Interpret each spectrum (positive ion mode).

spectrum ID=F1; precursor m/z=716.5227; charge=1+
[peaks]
575.5030; 100 "C37H67O4+"
576.5080; 37
239.2370; 14 "C16H31O+"
573.4872; 14 "C37H65O4+"
577.5110; 11
306.2762; 10
263.2383; 10
282.2754; 8
184.0738; 7 "C5H15NO4P+"
574.4889; 7
121.1014; 6 "C9H13+"
109.1011; 6 "C8H13+"
95.0877; 4
240.2405; 4
337.2726; 4
123.1173; 4
107.0862; 3
137.1303; 3
135.1178; 3
END
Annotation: Composition C39H75NO8P+; not identified further. Class: Glycerophospholipids. Confidence 1.00. RT 8.0 min.

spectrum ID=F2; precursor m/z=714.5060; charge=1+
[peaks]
573.4868; 100 "C37H65O4+"
574.4888; 45
304.2691; 13
261.2172; 12
95.0850; 10 "C7H11+"
109.1024; 9
459.1834; 8
239.2375; 7 "C16H31O+"
335.2619; 7
313.2732; 7 "C19H37O3+"
133.1064; 6
142.9638; 6
455.2985; 6
153.1183; 6
305.2591; 6
314.2928; 5
215.1738; 5
437.2086; 5
544.1672; 5
143.0146; 5
222.1807; 5
361.2706; 5
END
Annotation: [M+H]+ of PE 34:3, C39H72NO8P (rule-based lipid annotation). Sum composition; the individual chains are not resolved. RT 6.8 min.

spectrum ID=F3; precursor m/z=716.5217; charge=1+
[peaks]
575.5015; 100 "C37H67O4+"
576.5056; 37
573.4907; 30
574.4890; 16
306.2779; 15 "C20H36NO+"
337.2783; 11
109.1006; 10 "C8H13+"
577.5062; 8
239.2392; 8
163.1480; 6 "C12H19+"
263.2504; 6
221.2255; 6 "C16H29+"
263.2372; 6 "C18H31O+"
203.1762; 5
121.1001; 5
459.1847; 5
313.2729; 5 "C19H37O3+"
333.1998; 5
107.0872; 5
261.2190; 5
135.1183; 5
599.5045; 4
END
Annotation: Fragments are those of a phosphatidylethanolamine. Mass fits PE 34:2, C39H74NO8P, as [M+H]+. RT 8.0 min.

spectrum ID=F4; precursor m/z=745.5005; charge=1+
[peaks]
573.4879; 100 "C37H65O4+"
574.4911; 32
313.2739; 14 "C19H37O3+"
239.2369; 9 "C16H31O+"
261.2229; 9
575.4926; 8
95.0866; 6
335.2589; 6 "C21H35O3+"
135.1150; 4
121.1009; 4
184.0751; 3
147.1164; 3
263.2368; 3
311.2558; 3
END
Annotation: Ion C40H74O10P+, likely [M+H]+ of C40H73O10P; structure open. Class: Glycerophospholipids. Confidence 0.98. RT 8.0 min.

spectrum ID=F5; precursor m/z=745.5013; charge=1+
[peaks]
573.4865; 100 "C37H65O4+"
574.4903; 39
313.2735; 15 "C19H37O3+"
575.4930; 11
239.2361; 10 "C16H31O+"
261.2212; 10 "C18H29O+"
121.1017; 7 "C9H13+"
335.2574; 6 "C21H35O3+"
135.1150; 6
95.0858; 4 "C7H11+"
109.1014; 4 "C8H13+"
571.4702; 4 "C37H63O4+"
317.2453; 4
END
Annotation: Ion C40H74O10P+, likely [M+H]+ of C40H73O10P; structure open. Class: Glycerophospholipids. Confidence 0.98. RT 7.4 min.

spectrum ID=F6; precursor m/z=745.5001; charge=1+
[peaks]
573.4876; 100 "C37H65O4+"
574.4899; 38
313.2726; 17 "C19H37O3+"
335.2580; 10 "C21H35O3+"
261.2206; 10 "C18H29O+"
121.1014; 9 "C9H13+"
575.4951; 9
109.1018; 9 "C8H13+"
239.2378; 8 "C16H31O+"
95.0863; 8 "C7H11+"
135.1166; 7 "C10H15+"
123.1169; 4 "C9H15+"
149.1312; 4
133.1026; 4
107.0847; 4
314.2776; 4
131.0861; 3
155.0120; 3
184.0742; 3
161.1318; 3
END
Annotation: Ion C40H74O10P+, likely [M+H]+ of C40H73O10P; structure open. Class: Glycerophospholipids. Confidence 0.98. RT 7.5 min.

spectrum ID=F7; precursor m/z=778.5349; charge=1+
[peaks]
184.0741; 100 "C5H15NO4P+"
146.9813; 26
595.4693; 15
778.5413; 9 "C44H77NO8P+ precursor"
719.4595; 9
573.4851; 7 "C37H65O4+"
596.4701; 6
720.4651; 4
185.0784; 4
END
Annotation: Lipid PC 36:6 (C44H76NO8P, [M+H]+); chains and positions are not fixed. Confidence 0.99. RT 7.9 min.

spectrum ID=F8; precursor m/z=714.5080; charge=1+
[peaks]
573.4895; 100 "C37H65O4+"
574.4896; 53
239.2408; 24
123.1170; 21 "C9H15+"
147.1186; 17
304.2629; 14 "C20H34NO+"
109.1000; 13
135.1165; 12 "C10H15+"
575.4954; 12
600.5079; 10 "C35H71NO4P+"
282.2808; 9
95.0840; 8
313.2841; 7
619.4873; 7 "C38H68O4P+"
191.1759; 7
394.1375; 7
153.1312; 7
121.1047; 6
480.3949; 6
189.1653; 6
174.1444; 6
205.1606; 6
END
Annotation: [M+H]+ of PE 34:3, C39H72NO8P (rule-based lipid annotation). Only the total of carbons and double bonds is known. RT 6.8 min.

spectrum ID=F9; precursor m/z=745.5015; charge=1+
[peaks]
573.4871; 100 "C37H65O4+"
574.4891; 38
313.2744; 12 "C19H37O3+"
575.4913; 9
261.2222; 9 "C18H29O+"
239.2359; 8 "C16H31O+"
335.2560; 8
135.1167; 6 "C10H15+"
149.1329; 5 "C11H17+"
263.2377; 5 "C18H31O+"
121.1010; 5 "C9H13+"
95.0862; 5 "C7H11+"
109.1001; 4 "C8H13+"
137.1338; 4
184.0740; 4
311.2594; 4
337.2730; 3
END
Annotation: Ion C40H74O10P+, likely [M+H]+ of C40H73O10P; structure open. Class: Glycerophospholipids. Confidence 0.98. RT 8.0 min.

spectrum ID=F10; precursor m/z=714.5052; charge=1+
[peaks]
573.4872; 100 "C37H65O4+"
574.4927; 28
261.2191; 11
575.4903; 11
121.0977; 10
313.2716; 9
335.2650; 9
282.2808; 9
135.1156; 8
163.1509; 8
599.4900; 7
239.2317; 7
175.1519; 6
119.0872; 6
418.9876; 5
137.1349; 5
123.1152; 4
240.2426; 4
333.2086; 4
159.1221; 4
304.2632; 4
305.2678; 4
END
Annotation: Level 3: PE 34:3 | C39H72NO8P | [M+H]+. Only the total of carbons and double bonds is known. RT 7.3 min.

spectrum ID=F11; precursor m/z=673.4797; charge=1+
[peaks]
575.5030; 100 "C37H67O4+"
573.4881; 53 "C37H65O4+"
313.2740; 45 "C19H37O3+"
261.2237; 42
576.5030; 33
574.4891; 28
135.1164; 22 "C10H15+"
263.2385; 21
155.0104; 18 "C3H8O5P+"
175.1480; 17 "C13H19+"
239.2387; 16
245.2284; 14
95.0858; 13 "C7H11+"
314.2787; 12
109.0994; 12
317.2437; 12
147.1166; 11 "C11H15+"
335.2631; 10
577.5031; 9
161.1334; 9
173.0219; 9
149.1329; 9 "C11H17+"
END
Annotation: Ion C37H70O8P+, likely [M+H]+ of C37H69O8P; structure open. Class: Glycerophospholipids. Confidence 0.98. RT 8.2 min.

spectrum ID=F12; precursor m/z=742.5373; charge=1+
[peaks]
573.4868; 100 "C37H65O4+"
574.4931; 19
601.5172; 18 "C39H69O4+"
602.5222; 9
313.2735; 8 "C19H37O3+"
261.2242; 7
239.2384; 6
121.1007; 6 "C9H13+"
335.2581; 6 "C21H35O3+"
263.2368; 6 "C18H31O+"
95.0864; 6 "C7H11+"
311.2554; 6
109.1004; 5 "C8H13+"
135.1180; 4
147.1178; 4
END
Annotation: Composition C41H77NO8P+; not identified further. Class: Glycerophospholipids. Confidence 0.98. RT 8.2 min.

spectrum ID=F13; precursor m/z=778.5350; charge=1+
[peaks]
184.0735; 100 "C5H15NO4P+"
146.9820; 33
595.4688; 22
719.4616; 12 "C41H68O8P+"
778.5352; 9 "C44H77NO8P+ precursor"
596.4720; 9
573.4868; 6 "C37H65O4+"
720.4617; 4
185.0783; 3
END
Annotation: Lipid PC 36:6 (C44H76NO8P, [M+H]+); chains and positions are not fixed. Confidence 0.99. RT 7.9 min.

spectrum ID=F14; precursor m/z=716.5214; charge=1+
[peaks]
575.5013; 100 "C37H67O4+"
576.5051; 39
577.5087; 11
239.2357; 10 "C16H31O+"
263.2370; 10 "C18H31O+"
337.2753; 10
109.1017; 9 "C8H13+"
313.2741; 8 "C19H37O3+"
95.0865; 7
306.2773; 7 "C20H36NO+"
573.4887; 7 "C37H65O4+"
574.4865; 4
137.1329; 4 "C10H17+"
221.2264; 4
175.1438; 4
123.1172; 4
133.1010; 3
245.2265; 3
437.2077; 3
END
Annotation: Fragments are those of a phosphatidylethanolamine. Mass fits PE 34:2, C39H74NO8P, as [M+H]+. RT 8.2 min.

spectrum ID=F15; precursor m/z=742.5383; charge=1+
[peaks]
573.4858; 100 "C37H65O4+"
601.5167; 36 "C39H69O4+"
574.4901; 27
602.5211; 14
263.2361; 9 "C18H31O+"
261.2217; 9 "C18H29O+"
311.2577; 8 "C19H35O3+"
337.2747; 8 "C21H37O3+"
355.0714; 6
155.0080; 6
599.5007; 6 "C39H67O4+"
308.2965; 6
133.1015; 5 "C10H13+"
149.1321; 5 "C11H17+"
317.2465; 5 "C21H33O2+"
123.1165; 5 "C9H15+"
137.1329; 4 "C10H17+"
111.1189; 4
184.0743; 4
313.2743; 4 "C19H37O3+"
306.2769; 4
121.1037; 4
END
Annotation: Level 3: PE 36:3 | C41H76NO8P | [M+H]+. RT 8.3 min.

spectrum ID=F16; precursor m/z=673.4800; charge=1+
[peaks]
575.5023; 100 "C37H67O4+"
573.4850; 58 "C37H65O4+"
313.2716; 39
576.5081; 37
155.0110; 29 "C3H8O5P+"
574.4902; 27
95.0865; 24
239.2367; 23 "C16H31O+"
261.2216; 22 "C18H29O+"
263.2326; 17
121.1018; 15 "C9H13+"
97.1023; 12
161.1332; 12 "C12H17+"
262.2264; 10
337.2769; 10
123.1173; 9 "C9H15+"
109.1010; 8 "C8H13+"
145.0994; 8
149.1322; 8 "C11H17+"
264.2408; 8
243.2120; 8
335.2582; 7 "C21H35O3+"
END
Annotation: Ion C37H70O8P+, likely [M+H]+ of C37H69O8P; structure open. Class: Glycerophospholipids. Confidence 0.92. RT 8.3 min.

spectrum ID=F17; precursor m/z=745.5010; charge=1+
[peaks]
573.4873; 100 "C37H65O4+"
574.4896; 39
313.2725; 12 "C19H37O3+"
335.2601; 10
239.2369; 9 "C16H31O+"
261.2233; 9
575.4910; 8
571.4719; 6 "C37H63O4+"
109.1013; 6 "C8H13+"
135.1168; 5 "C10H15+"
121.1010; 5 "C9H13+"
95.0862; 5 "C7H11+"
147.1167; 5 "C11H15+"
149.1318; 4
243.2101; 3
END
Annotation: Ion C40H74O10P+, likely [M+H]+ of C40H73O10P; structure open. Class: Glycerophospholipids. Confidence 0.98. RT 7.4 min.

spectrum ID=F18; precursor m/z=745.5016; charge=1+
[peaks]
573.4855; 100 "C37H65O4+"
571.4716; 38 "C37H63O4+"
574.4926; 36 "C37H66O4+•"
121.1008; 18 "C9H13+"
313.2740; 16 "C19H37O3+"
572.4733; 14
239.2406; 13
335.2547; 13
261.2204; 11 "C18H29O+"
109.1012; 10 "C8H13+"
95.0863; 7 "C7H11+"
262.2248; 7
135.1157; 6
311.2601; 6
173.1323; 6 "C13H17+"
149.1324; 5 "C11H17+"
163.1483; 5 "C12H19+"
312.2586; 5
336.2546; 4
161.1319; 4 "C12H17+"
184.0712; 4
575.4955; 4
END
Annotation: Ion C40H74O10P+, likely [M+H]+ of C40H73O10P; structure open. Class: Glycerophospholipids. Confidence 0.97. RT 7.0 min.

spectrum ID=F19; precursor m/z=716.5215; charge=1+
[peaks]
575.5027; 100 "C37H67O4+"
576.5069; 42
239.2368; 11 "C16H31O+"
263.2367; 8 "C18H31O+"
577.5091; 8
573.4868; 8 "C37H65O4+"
337.2748; 7 "C21H37O3+"
306.2791; 7 "C20H36NO+"
313.2746; 6 "C19H37O3+"
95.0850; 5 "C7H11+"
123.1168; 5 "C9H15+"
135.1170; 4
282.2762; 3
307.2830; 3
END
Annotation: [M+H]+ of PE 34:2, C39H74NO8P (rule-based lipid annotation). RT 8.2 min.

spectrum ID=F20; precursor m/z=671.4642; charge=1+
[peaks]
573.4894; 100 "C37H65O4+"
261.2207; 70 "C18H29O+"
575.5020; 49 "C37H67O4+"
574.4871; 48
313.2733; 44 "C19H37O3+"
149.1322; 28 "C11H17+"
576.5007; 27
121.1011; 25 "C9H13+"
263.2363; 25 "C18H31O+"
239.2381; 19
155.0126; 18
109.1020; 17 "C8H13+"
133.1029; 16
317.2460; 16 "C21H33O2+"
245.2243; 16
95.0866; 15
335.2565; 14 "C21H35O3+"
243.2114; 13 "C18H27+"
173.0241; 13
135.1163; 13 "C10H15+"
123.1190; 13
311.2619; 12
END
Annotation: Ion C37H68O8P+, likely [M+H]+ of C37H67O8P; structure open. Class: Glycerophospholipids. Confidence 0.93. RT 7.8 min.

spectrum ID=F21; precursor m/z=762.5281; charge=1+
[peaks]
573.4883; 100 "C37H65O4+"
195.0027; 97
184.0733; 43 "C5H15NO4P+"
574.4978; 35 "C33H69NO4P+"
571.4732; 16 "C37H63O4+"
575.5009; 14
313.2746; 13 "C19H37O3+"
111.1197; 12
299.0642; 11
239.2375; 10 "C16H31O+"
95.0879; 9
335.2543; 8
591.5297; 8
261.2175; 8
593.4587; 8
311.2556; 8
151.1474; 6 "C11H19+"
593.5509; 5 "C38H73O4+"
161.1405; 5
576.5112; 5 "C33H71NO4P+"
237.0216; 4
595.4933; 4 "C36H67O6+"
END
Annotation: Composition C40H77NO10P+; not identified further. Class: Glycerophospholipids. Confidence 0.99. RT 7.4 min.

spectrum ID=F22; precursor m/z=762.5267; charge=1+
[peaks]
195.0032; 100
573.4894; 34 "C37H65O4+"
574.4924; 15
593.4501; 12
184.0733; 12
575.5001; 11 "C37H67O4+"
571.4658; 10
572.4791; 10 "C33H67NO4P+"
313.2690; 5
594.4537; 4
263.2293; 4
176.9911; 4
167.0535; 3
299.0603; 3
END
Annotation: Fragments are those of a phosphatidylglycerol (or its isomer BMP). Mass fits PG 34:3, C40H73O10P, as [M+NH4]+. Sum composition; the individual chains are not resolved. RT 7.0 min.

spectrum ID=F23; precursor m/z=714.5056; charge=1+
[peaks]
573.4884; 100 "C37H65O4+"
574.4871; 22
109.1021; 13
239.2386; 10
121.1000; 8
335.2535; 8
304.2584; 6
617.4541; 6 "C34H66O7P+"
459.1924; 6
282.2737; 6
313.2757; 6
107.0853; 5 "C8H11+"
184.0763; 5 "C12H10NO+"
333.2063; 5 "C20H29O4+"
133.1031; 5
149.1316; 4 "C11H17+"
261.2213; 4 "C18H29O+"
135.1146; 4
234.9732; 4
575.4962; 4
237.0670; 3
148.1224; 3
END
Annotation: Composition C39H73NO8P+; not identified further. Class: Glycerophospholipids. Confidence 1.00. RT 7.4 min.

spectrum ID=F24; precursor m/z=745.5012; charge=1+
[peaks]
573.4878; 100 "C37H65O4+"
574.4943; 35 "C37H66O4+•"
313.2743; 12 "C19H37O3+"
239.2373; 10 "C16H31O+"
575.4963; 7
261.2206; 6 "C18H29O+"
149.1319; 5 "C11H17+"
335.2584; 5 "C21H35O3+"
109.1009; 4 "C8H13+"
135.1177; 4
133.1005; 4
317.2468; 4
123.1167; 3
95.0871; 3
263.2373; 3
END
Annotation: Ion C40H74O10P+, likely [M+H]+ of C40H73O10P; structure open. Class: Glycerophospholipids. Confidence 0.97. RT 8.0 min.

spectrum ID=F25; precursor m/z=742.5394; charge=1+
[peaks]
573.4875; 100 "C37H65O4+"
601.5179; 30 "C39H69O4+"
574.4916; 27
263.2348; 13
337.2750; 11 "C21H37O3+"
95.0857; 9 "C7H11+"
602.5285; 8 "C35H73NO4P+"
121.1017; 8 "C9H13+"
261.2231; 8
308.2928; 8
135.1177; 6 "C10H15+"
311.2513; 6
335.2601; 5
109.1025; 5
265.2579; 5
313.2720; 4 "C19H37O3+"
175.1463; 4
155.0101; 4 "C3H8O5P+"
247.2424; 4
239.2383; 4
184.0719; 4
111.1171; 4
END
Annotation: Composition C41H77NO8P+; not identified further. Class: Glycerophospholipids. Confidence 0.98. RT 8.3 min.

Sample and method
Instrument: maXis
Method: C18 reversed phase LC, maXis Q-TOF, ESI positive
Run type: blank
Project: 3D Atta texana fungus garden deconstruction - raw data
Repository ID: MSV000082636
